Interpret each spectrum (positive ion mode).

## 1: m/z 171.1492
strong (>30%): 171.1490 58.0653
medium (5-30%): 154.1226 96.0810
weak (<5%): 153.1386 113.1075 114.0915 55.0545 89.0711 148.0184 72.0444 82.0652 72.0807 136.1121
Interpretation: Ion C9H19N2O+, likely [M+H]+ of C9H18N2O; structure open. (p = 0.98). Observed at 1.1 min.
Peak formulas, by exact mass: m/z 171.1490 C9H19N2O+ precursor; m/z 154.1226 C9H16NO+ (loss of NH3); m/z 153.1386 C9H17N2+ (loss of H2O); m/z 114.0915 C6H12NO+ (loss of C3H7N); m/z 113.1075 C6H13N2+ (loss of C3H6O); m/z 96.0810 C6H10N+ (loss of C3H9NO); m/z 89.0711 C3H9N2O+ (loss of C6H10); m/z 58.0653 C3H8N+ (loss of C6H11NO); m/z 55.0545 C4H7+ (loss of C5H12N2O)
Ranked candidates for C9H18N2O [M+H]+: 38% CC1(C)CC(=NO)CC(C)(C)N1; 62% something else

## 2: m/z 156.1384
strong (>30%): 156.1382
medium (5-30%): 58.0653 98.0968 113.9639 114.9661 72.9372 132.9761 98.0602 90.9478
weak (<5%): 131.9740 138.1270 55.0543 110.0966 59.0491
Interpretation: Composition C9H18NO+; not identified further. Possibly formed in the source. (p = 1.00). Observed at 1.1 min.
Peak formulas, by exact mass: m/z 156.1382 C9H18NO+ precursor; m/z 138.1270 C9H16N+ (loss of H2O); m/z 110.0966 C7H12N+ (loss of C2H6O); m/z 98.0968 C6H12N+ (loss of C3H6O); m/z 98.0602 C5H8NO+ (loss of C4H10); m/z 59.0491 C3H7O+ (loss of C6H11N); m/z 58.0653 C3H8N+ (loss of C6H10O); m/z 55.0543 C4H7+ (loss of C5H11NO)

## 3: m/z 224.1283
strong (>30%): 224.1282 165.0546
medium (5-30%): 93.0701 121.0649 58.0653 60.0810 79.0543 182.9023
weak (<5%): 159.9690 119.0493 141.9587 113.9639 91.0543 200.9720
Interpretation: Composition C12H18NO3+; not identified further. (p = 1.00). Observed at 1.2 min.
Peak formulas, by exact mass: m/z 224.1282 C12H18NO3+ precursor; m/z 165.0546 C9H9O3+ (loss of C3H9N); m/z 121.0649 C8H9O+ (loss of C4H9NO2); m/z 119.0493 C8H7O+ (loss of C4H11NO2); m/z 93.0701 C7H9+ (loss of C5H9NO3); m/z 91.0543 C7H7+ (loss of C5H11NO3); m/z 79.0543 C6H7+ (loss of C6H11NO3); m/z 60.0810 C3H10N+ (loss of C9H8O3); m/z 58.0653 C3H8N+ (loss of C9H10O3)

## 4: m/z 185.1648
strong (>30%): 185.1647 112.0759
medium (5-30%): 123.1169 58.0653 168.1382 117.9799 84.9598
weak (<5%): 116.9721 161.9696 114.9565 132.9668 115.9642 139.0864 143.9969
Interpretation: Composition C10H21N2O+; not identified further. (p = 0.96). Observed at 1.1 min.
Peak formulas, by exact mass: m/z 185.1647 C10H21N2O+ precursor; m/z 168.1382 C10H18NO+ (loss of NH3); m/z 123.1169 C9H15+ (loss of CH6N2O); m/z 112.0759 C6H10NO+ (loss of C4H11N); m/z 58.0653 C3H8N+ (loss of C7H13NO)

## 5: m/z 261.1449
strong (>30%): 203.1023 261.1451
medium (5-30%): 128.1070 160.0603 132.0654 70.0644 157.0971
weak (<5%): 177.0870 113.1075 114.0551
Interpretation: Ion C11H21N2O5+, likely [M+H]+ of C11H20N2O5; structure open. Likely class: Carboxylic acids and derivatives. (p = 0.99). Observed at 1.6 min.
Peak formulas, by exact mass: m/z 261.1451 C11H21N2O5+ precursor; m/z 203.1023 C8H15N2O4+ (loss of C3H6O); m/z 177.0870 C6H13N2O4+ (loss of C5H8O); m/z 160.0603 C6H10NO4+ (loss of C5H11NO); m/z 157.0971 C7H13N2O2+ (loss of C4H8O3); m/z 132.0654 C5H10NO3+ (loss of C6H11NO2); m/z 128.1070 C7H14NO+ (loss of C4H7NO4); m/z 70.0644 C4H8N+ (loss of C7H13NO5)
Ranked candidates for C11H20N2O5 [M+H]+: 14% CC(=O)CC(C)NCCN(CC(=O)O)CC(=O)O (in silico); 86% something else

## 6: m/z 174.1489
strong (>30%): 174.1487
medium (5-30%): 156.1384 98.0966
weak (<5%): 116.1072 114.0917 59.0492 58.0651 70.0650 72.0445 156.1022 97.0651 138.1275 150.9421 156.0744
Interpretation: Composition C9H20NO2+; not identified further. (p = 1.00). Observed at 1.2 min.
Peak formulas, by exact mass: m/z 174.1487 C9H20NO2+ precursor; m/z 156.1384 C9H18NO+ (loss of H2O); m/z 138.1275 C9H16N+ (loss of 2 H2O); m/z 116.1072 C6H14NO+ (loss of C3H6O); m/z 114.0917 C6H12NO+ (loss of C3H8O); m/z 98.0966 C6H12N+ (loss of C3H8O2); m/z 97.0651 C6H9O+ (loss of C3H11NO); m/z 72.0445 C3H6NO+ (loss of C6H14O); m/z 70.0650 C4H8N+ (loss of C5H12O2); m/z 59.0492 C3H7O+ (loss of C6H13NO); m/z 58.0651 C3H8N+ (loss of C6H12O2)

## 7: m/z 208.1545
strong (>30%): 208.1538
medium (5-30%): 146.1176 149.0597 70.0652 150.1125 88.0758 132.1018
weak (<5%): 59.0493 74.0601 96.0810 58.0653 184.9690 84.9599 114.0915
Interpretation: Composition C9H22NO4+; not identified further. (p = 1.00). Observed at 1.6 min.
Peak formulas, by exact mass: m/z 208.1538 C9H22NO4+ precursor; m/z 150.1125 C6H16NO3+ (loss of C3H6O); m/z 146.1176 C7H16NO2+ (loss of C2H6O2); m/z 132.1018 C6H14NO2+ (loss of C3H8O2); m/z 114.0915 C6H12NO+ (loss of C3H10O3); m/z 96.0810 C6H10N+ (loss of C3H12O4); m/z 88.0758 C4H10NO+ (loss of C5H12O3); m/z 74.0601 C3H8NO+ (loss of C6H14O3); m/z 70.0652 C4H8N+ (loss of C5H14O4); m/z 59.0493 C3H7O+ (loss of C6H15NO3); m/z 58.0653 C3H8N+ (loss of C6H14O4)
Ranked candidates for C9H22NO4 [M]+: 19% tris(2-hydroxyethyl)-(2-hydroxypropyl)azanium, CC(O)C[N+](CCO)(CCO)CCO; 81% something else

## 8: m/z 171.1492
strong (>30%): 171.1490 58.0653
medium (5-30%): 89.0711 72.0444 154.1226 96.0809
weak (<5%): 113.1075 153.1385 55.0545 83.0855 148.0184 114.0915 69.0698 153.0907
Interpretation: Ion C9H19N2O+, likely [M+H]+ of C9H18N2O; structure open. (p = 0.86). Observed at 1.5 min.
Peak formulas, by exact mass: m/z 171.1490 C9H19N2O+ precursor; m/z 154.1226 C9H16NO+ (loss of NH3); m/z 153.1385 C9H17N2+ (loss of H2O); m/z 114.0915 C6H12NO+ (loss of C3H7N); m/z 113.1075 C6H13N2+ (loss of C3H6O); m/z 96.0809 C6H10N+ (loss of C3H9NO); m/z 89.0711 C3H9N2O+ (loss of C6H10); m/z 83.0855 C6H11+ (loss of C3H8N2O); m/z 72.0444 C3H6NO+ (loss of C6H13N); m/z 69.0698 C5H9+ (loss of C4H10N2O); m/z 58.0653 C3H8N+ (loss of C6H11NO); m/z 55.0545 C4H7+ (loss of C5H12N2O)
Ranked candidates for C9H18N2O [M+H]+: 10% CC1(C)CC(=NO)CC(C)(C)N1; 90% something else

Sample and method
Study organism: Cyanobacteria
Mass spectrometer: Q Exactive
Study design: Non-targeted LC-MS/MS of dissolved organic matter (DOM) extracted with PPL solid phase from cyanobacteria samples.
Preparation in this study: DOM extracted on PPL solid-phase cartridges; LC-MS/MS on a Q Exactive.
Sample metadata: extract: PPL solid phase extraction; material: dissolved organic matter PPL extract
Study: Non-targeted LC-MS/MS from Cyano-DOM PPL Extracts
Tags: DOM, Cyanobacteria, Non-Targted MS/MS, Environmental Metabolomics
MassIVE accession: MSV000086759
